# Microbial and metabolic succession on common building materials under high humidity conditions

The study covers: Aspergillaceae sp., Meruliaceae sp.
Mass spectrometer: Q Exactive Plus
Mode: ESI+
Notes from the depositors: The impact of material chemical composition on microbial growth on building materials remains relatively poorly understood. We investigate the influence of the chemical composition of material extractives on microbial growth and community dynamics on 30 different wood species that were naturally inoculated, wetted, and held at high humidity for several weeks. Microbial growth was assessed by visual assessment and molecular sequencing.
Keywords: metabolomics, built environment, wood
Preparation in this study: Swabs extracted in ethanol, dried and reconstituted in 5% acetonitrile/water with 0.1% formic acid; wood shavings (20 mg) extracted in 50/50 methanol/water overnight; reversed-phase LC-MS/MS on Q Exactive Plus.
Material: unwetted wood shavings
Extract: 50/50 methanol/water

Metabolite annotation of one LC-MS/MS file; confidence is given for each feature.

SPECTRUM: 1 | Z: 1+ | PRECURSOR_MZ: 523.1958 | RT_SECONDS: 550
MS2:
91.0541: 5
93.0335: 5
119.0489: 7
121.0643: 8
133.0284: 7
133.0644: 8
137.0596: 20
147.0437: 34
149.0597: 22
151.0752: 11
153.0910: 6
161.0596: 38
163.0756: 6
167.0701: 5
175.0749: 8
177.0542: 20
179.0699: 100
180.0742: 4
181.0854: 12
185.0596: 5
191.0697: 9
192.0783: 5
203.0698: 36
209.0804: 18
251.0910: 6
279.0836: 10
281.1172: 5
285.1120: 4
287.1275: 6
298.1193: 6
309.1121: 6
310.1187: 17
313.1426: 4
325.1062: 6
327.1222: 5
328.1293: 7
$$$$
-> Ion formula C29H31O9+; adduct and structure open.
Annotated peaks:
- 91.0541 C7H7+
- 93.0335 C6H5O+
- 119.0489 C8H7O+
- 121.0643 C8H9O+
- 133.0284 C8H5O2+
- 133.0644 C9H9O+
- 137.0596 C8H9O2+
- 147.0437 C9H7O2+
- 149.0597 C9H9O2+
- 151.0752 C9H11O2+
- 153.0910 C9H13O2+
- 161.0596 C10H9O2+
- 163.0756 C10H11O2+
- 167.0701 C9H11O3+
- 175.0749 C11H11O2+
- 177.0542 C10H9O3+
- 179.0699 C10H11O3+
- 181.0854 C10H13O3+
- 185.0596 C12H9O2+
- 191.0697 C11H11O3+
- 203.0698 C12H11O3+
- 209.0804 C11H13O4+
- 251.0910 C13H15O5+
- 281.1172 C18H17O3+
- 285.1120 C17H17O4+
- 287.1275 C17H19O4+
- 309.1121 C19H17O4+
- 310.1187 C19H18O4+•
- 313.1426 C19H21O4+
- 325.1062 C19H17O5+
- 327.1222 C19H19O5+

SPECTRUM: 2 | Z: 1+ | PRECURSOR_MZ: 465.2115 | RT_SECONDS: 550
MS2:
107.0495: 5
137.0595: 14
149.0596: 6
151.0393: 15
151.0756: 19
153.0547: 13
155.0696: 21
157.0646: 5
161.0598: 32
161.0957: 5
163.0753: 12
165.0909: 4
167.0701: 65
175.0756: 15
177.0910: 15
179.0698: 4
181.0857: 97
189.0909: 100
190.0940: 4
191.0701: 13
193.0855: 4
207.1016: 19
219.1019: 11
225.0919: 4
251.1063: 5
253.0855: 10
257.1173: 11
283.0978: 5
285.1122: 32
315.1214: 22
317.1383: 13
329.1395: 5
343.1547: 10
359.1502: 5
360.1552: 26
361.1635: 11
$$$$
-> Likely formula C24H32O9 ([M+H]+, ion C24H33O9+).
Annotated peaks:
- 107.0495 C7H7O+
- 137.0595 C8H9O2+
- 149.0596 C9H9O2+
- 151.0393 C8H7O3+
- 151.0756 C9H11O2+
- 153.0547 C8H9O3+
- 155.0696 C8H11O3+
- 157.0646 C11H9O+
- 161.0598 C10H9O2+
- 161.0957 C11H13O+
- 163.0753 C10H11O2+
- 167.0701 C9H11O3+
- 175.0756 C11H11O2+
- 177.0910 C11H13O2+
- 179.0698 C10H11O3+
- 181.0857 C10H13O3+
- 189.0909 C12H13O2+
- 191.0701 C11H11O3+
- 207.1016 C12H15O3+
- 219.1019 C13H15O3+
- 251.1063 C17H15O2+
- 253.0855 C16H13O3+
- 257.1173 C16H17O3+
- 285.1122 C17H17O4+
- 315.1214 C18H19O5+
- 317.1383 C18H21O5+
- 343.1547 C20H23O5+
- 360.1552 C20H24O6+•
- 361.1635 C20H25O6+

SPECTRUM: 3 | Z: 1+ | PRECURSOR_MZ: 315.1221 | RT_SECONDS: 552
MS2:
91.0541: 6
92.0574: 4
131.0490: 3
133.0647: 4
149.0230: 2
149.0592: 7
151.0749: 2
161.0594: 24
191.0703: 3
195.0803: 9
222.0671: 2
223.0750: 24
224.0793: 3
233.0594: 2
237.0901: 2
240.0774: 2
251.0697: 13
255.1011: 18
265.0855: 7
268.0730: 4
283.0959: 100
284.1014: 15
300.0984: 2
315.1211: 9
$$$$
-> Tentative composition C18H19O5+.
Annotated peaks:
- 91.0541 C7H7+
- 133.0647 C9H9O+
- 149.0592 C9H9O2+
- 161.0594 C10H9O2+
- 195.0803 C14H11O+
- 223.0750 C15H11O2+ (loss of C3H8O3)
- 251.0697 C16H11O3+ (loss of C2H8O2)
- 255.1011 C16H15O3+ (loss of C2H4O2)
- 265.0855 C17H13O3+ (loss of CH6O2)
- 283.0959 C17H15O4+ (loss of CH4O)
- 315.1211 C18H19O5+ (precursor)

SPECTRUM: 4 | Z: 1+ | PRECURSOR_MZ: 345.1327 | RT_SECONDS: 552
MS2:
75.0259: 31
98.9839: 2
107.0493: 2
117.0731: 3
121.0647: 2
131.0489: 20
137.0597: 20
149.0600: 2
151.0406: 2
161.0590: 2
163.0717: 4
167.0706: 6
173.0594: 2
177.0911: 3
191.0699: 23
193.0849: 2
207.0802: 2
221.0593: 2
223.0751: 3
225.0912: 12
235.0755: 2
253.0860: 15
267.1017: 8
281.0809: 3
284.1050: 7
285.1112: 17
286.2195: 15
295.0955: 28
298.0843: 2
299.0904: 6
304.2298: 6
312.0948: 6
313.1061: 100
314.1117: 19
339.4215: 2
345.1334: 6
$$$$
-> Ion formula C19H21O6+; adduct and structure open.
Annotated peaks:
- 131.0489 C9H7O+
- 137.0597 C8H9O2+
- 167.0706 C9H11O3+
- 191.0699 C11H11O3+
- 225.0912 C15H13O2+
- 253.0860 C16H13O3+ (loss of C3H8O3)
- 267.1017 C17H15O3+ (loss of C2H6O3)
- 285.1112 C17H17O4+ (loss of C2H4O2)
- 295.0955 C18H15O4+ (loss of CH6O2)
- 299.0904 C17H15O5+ (loss of C2H6O)
- 313.1061 C18H17O5+ (loss of CH4O)
- 345.1334 C19H21O6+ (precursor)

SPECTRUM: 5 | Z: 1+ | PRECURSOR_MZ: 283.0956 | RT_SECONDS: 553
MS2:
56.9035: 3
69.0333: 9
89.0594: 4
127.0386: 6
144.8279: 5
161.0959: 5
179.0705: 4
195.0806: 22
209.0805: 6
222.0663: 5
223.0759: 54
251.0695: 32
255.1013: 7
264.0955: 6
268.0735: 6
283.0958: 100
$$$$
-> Ion formula C17H15O4+; adduct and structure open.
Annotated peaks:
- 69.0333 C4H5O+
- 127.0386 C6H7O3+
- 179.0705 C10H11O3+
- 195.0806 C14H11O+ (loss of C3H4O3)
- 223.0759 C15H11O2+ (loss of C2H4O2)
- 251.0695 C16H11O3+ (loss of CH4O)
- 255.1013 C16H15O3+ (loss of CO)
- 268.0735 C16H12O4+•
- 283.0958 C17H15O4+ (precursor)
